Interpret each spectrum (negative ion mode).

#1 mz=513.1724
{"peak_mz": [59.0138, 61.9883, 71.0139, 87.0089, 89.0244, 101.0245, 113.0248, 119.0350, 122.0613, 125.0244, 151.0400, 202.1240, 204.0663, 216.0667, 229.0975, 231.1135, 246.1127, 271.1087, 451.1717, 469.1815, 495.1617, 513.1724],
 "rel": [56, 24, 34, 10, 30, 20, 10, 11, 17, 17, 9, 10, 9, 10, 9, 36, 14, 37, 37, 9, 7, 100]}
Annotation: Composition C22H29N2O12-; not identified further. Energy setting: 27.5.
Fragment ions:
m/z 59.0138 C2H3O2-
m/z 71.0139 C3H3O2-
m/z 87.0089 C3H3O3-
m/z 89.0244 C3H5O3-
m/z 101.0245 C4H5O3-
m/z 113.0248 C5H5O3-
m/z 119.0350 C4H7O4-
m/z 122.0613 C7H8NO-
m/z 125.0244 C6H5O3-
m/z 151.0400 C8H7O3-
m/z 202.1240 C13H16NO-
m/z 204.0663 C11H10NO3-
m/z 216.0667 C12H10NO3-
m/z 231.1135 C13H15N2O2-
m/z 271.1087 C15H15N2O3-
m/z 513.1724 C22H29N2O12- (precursor)

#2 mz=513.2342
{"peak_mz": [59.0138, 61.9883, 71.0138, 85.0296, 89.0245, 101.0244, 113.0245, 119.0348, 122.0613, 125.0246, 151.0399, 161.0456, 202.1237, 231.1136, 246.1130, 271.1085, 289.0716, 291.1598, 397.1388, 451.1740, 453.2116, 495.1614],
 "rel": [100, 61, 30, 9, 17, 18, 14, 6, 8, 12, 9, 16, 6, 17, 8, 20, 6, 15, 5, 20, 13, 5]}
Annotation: Composition C25H37O11-; not identified further. Energy setting: 27.5.
Fragment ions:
m/z 59.0138 C2H3O2-
m/z 71.0138 C3H3O2-
m/z 85.0296 C4H5O2-
m/z 89.0245 C3H5O3-
m/z 101.0244 C4H5O3-
m/z 113.0245 C5H5O3-
m/z 119.0348 C4H7O4-
m/z 125.0246 C6H5O3-
m/z 151.0399 C8H7O3-
m/z 161.0456 C6H9O5-

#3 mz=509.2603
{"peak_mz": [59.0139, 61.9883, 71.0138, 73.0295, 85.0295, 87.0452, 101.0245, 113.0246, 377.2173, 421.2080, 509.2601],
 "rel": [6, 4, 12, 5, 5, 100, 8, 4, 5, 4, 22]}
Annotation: Likely formula C23H42O12 ([M-H]-, ion C23H41O12-). Energy setting: 27.5.
Fragment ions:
m/z 59.0139 C2H3O2-
m/z 71.0138 C3H3O2-
m/z 73.0295 C3H5O2-
m/z 85.0295 C4H5O2-
m/z 87.0452 C4H7O2-
m/z 101.0245 C4H5O3-
m/z 509.2601 C23H41O12- (precursor)

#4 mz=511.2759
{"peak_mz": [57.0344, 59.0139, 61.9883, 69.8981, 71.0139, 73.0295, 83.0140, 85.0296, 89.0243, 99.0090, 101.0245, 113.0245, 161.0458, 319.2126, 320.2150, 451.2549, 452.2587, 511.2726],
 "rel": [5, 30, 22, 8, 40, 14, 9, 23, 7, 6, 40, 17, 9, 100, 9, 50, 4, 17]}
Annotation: Composition C23H43O12-; not identified further. Energy setting: 27.5.
Fragment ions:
m/z 57.0344 C3H5O-
m/z 59.0139 C2H3O2-
m/z 71.0139 C3H3O2-
m/z 73.0295 C3H5O2-
m/z 83.0140 C4H3O2-
m/z 85.0296 C4H5O2-
m/z 89.0243 C3H5O3-
m/z 99.0090 C4H3O3-
m/z 101.0245 C4H5O3-
m/z 113.0245 C5H5O3-
m/z 161.0458 C6H9O5-
m/z 319.2126 C16H31O6-
m/z 451.2549 C21H39O10-
m/z 511.2726 C23H43O12- (precursor)

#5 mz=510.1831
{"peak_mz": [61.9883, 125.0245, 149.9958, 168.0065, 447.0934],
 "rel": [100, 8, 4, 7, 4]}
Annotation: Level 4: C20H32NO14-. Energy setting: 27.5.
Fragment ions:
m/z 125.0245 C6H5O3-

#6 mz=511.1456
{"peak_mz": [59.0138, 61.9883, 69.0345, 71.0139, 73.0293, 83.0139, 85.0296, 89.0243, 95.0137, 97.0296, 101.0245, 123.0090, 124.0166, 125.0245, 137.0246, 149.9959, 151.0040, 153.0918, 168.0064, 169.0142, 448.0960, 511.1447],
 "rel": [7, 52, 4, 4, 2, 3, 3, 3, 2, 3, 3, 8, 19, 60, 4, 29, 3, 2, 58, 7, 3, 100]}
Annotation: Composition C23H27O13-; not identified further. Energy setting: 27.5.
Fragment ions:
m/z 59.0138 C2H3O2-
m/z 69.0345 C4H5O-
m/z 71.0139 C3H3O2-
m/z 83.0139 C4H3O2-
m/z 85.0296 C4H5O2-
m/z 89.0243 C3H5O3-
m/z 97.0296 C5H5O2-
m/z 101.0245 C4H5O3-
m/z 124.0166 C6H4O3-•
m/z 125.0245 C6H5O3-
m/z 137.0246 C7H5O3-
m/z 168.0064 C7H4O5-•
m/z 169.0142 C7H5O5-
m/z 511.1447 C23H27O13- (precursor)

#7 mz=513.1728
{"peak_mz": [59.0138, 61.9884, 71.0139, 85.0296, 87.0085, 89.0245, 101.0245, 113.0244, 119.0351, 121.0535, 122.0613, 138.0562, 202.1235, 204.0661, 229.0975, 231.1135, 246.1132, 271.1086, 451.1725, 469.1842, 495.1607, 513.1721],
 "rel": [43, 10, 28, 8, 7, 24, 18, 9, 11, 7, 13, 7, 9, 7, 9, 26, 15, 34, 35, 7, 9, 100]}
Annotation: Composition C22H29N2O12-; not identified further. Energy setting: 27.5.
Fragment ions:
m/z 59.0138 C2H3O2-
m/z 71.0139 C3H3O2-
m/z 85.0296 C4H5O2-
m/z 87.0085 C3H3O3-
m/z 89.0245 C3H5O3-
m/z 101.0245 C4H5O3-
m/z 113.0244 C5H5O3-
m/z 119.0351 C4H7O4-
m/z 121.0535 C7H7NO-•
m/z 122.0613 C7H8NO-
m/z 138.0562 C7H8NO2-
m/z 202.1235 C13H16NO-
m/z 231.1135 C13H15N2O2-
m/z 246.1132 C14H16NO3-
m/z 271.1086 C15H15N2O3-
m/z 451.1725 C21H27N2O9-
m/z 469.1842 C21H29N2O10-
m/z 513.1721 C22H29N2O12- (precursor)

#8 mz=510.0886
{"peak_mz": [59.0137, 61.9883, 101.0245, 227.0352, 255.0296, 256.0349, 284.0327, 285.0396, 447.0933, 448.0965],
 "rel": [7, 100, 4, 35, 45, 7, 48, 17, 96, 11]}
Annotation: No annotation. Energy setting: 27.5.

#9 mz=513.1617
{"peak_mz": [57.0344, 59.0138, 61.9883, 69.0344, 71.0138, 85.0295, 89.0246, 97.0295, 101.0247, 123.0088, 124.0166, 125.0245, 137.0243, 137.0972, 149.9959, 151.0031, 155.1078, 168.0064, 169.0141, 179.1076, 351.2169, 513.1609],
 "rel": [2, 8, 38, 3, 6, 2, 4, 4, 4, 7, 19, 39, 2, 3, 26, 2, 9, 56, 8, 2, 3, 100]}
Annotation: Composition C23H29O13-; not identified further. Energy setting: 27.5.
Fragment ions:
m/z 59.0138 C2H3O2-
m/z 69.0344 C4H5O-
m/z 71.0138 C3H3O2-
m/z 85.0295 C4H5O2-
m/z 89.0246 C3H5O3-
m/z 97.0295 C5H5O2-
m/z 101.0247 C4H5O3-
m/z 124.0166 C6H4O3-•
m/z 125.0245 C6H5O3-
m/z 137.0243 C7H5O3-
m/z 137.0972 C9H13O-
m/z 155.1078 C9H15O2-
m/z 168.0064 C7H4O5-•
m/z 169.0141 C7H5O5-
m/z 179.1076 C11H15O2-
m/z 513.1609 C23H29O13- (precursor)

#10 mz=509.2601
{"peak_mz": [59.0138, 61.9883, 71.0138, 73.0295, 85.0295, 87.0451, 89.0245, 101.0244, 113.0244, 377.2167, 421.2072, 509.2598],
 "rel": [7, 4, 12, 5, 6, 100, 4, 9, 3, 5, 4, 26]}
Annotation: Likely formula C23H42O12 ([M-H]-, ion C23H41O12-). Energy setting: 27.5.
Fragment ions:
m/z 59.0138 C2H3O2-
m/z 71.0138 C3H3O2-
m/z 73.0295 C3H5O2-
m/z 85.0295 C4H5O2-
m/z 87.0451 C4H7O2-
m/z 101.0244 C4H5O3-
m/z 509.2598 C23H41O12- (precursor)

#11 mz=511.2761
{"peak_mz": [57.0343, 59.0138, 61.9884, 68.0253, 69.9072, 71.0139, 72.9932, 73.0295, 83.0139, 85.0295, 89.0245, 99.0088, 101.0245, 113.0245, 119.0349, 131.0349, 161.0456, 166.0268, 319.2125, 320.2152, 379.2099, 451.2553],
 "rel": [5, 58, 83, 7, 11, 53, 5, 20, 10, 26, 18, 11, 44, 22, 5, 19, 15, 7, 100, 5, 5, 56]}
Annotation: Composition C23H43O12-; not identified further. Energy setting: 27.5.
Fragment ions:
m/z 57.0343 C3H5O-
m/z 59.0138 C2H3O2-
m/z 71.0139 C3H3O2-
m/z 72.9932 C2HO3-
m/z 73.0295 C3H5O2-
m/z 83.0139 C4H3O2-
m/z 85.0295 C4H5O2-
m/z 89.0245 C3H5O3-
m/z 99.0088 C4H3O3-
m/z 101.0245 C4H5O3-
m/z 113.0245 C5H5O3-
m/z 119.0349 C4H7O4-
m/z 131.0349 C5H7O4-
m/z 161.0456 C6H9O5-
m/z 319.2125 C16H31O6-
m/z 451.2553 C21H39O10-

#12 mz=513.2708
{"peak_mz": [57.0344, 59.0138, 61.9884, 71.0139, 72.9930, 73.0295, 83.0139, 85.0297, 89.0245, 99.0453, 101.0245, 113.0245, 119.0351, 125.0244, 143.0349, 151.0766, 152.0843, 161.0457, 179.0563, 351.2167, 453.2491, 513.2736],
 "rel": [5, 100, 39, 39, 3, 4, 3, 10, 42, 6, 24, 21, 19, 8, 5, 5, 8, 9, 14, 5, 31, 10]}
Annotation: Composition C26H41O10-; not identified further. Energy setting: 27.5.
Fragment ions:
m/z 57.0344 C3H5O-
m/z 59.0138 C2H3O2-
m/z 71.0139 C3H3O2-
m/z 85.0297 C4H5O2-
m/z 89.0245 C3H5O3-
m/z 99.0453 C5H7O2-
m/z 101.0245 C4H5O3-
m/z 113.0245 C5H5O3-
m/z 119.0351 C4H7O4-
m/z 125.0244 C6H5O3-
m/z 143.0349 C6H7O4-
m/z 151.0766 C9H11O2-
m/z 161.0457 C6H9O5-
m/z 179.0563 C6H11O6-
m/z 513.2736 C26H41O10- (precursor)

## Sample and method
Organism listed for the study: Laurus nobilis
MS platform: Q Exactive
Data set: Reference metabolome of Laurus nobilis, several tissues, redundant spectra removed
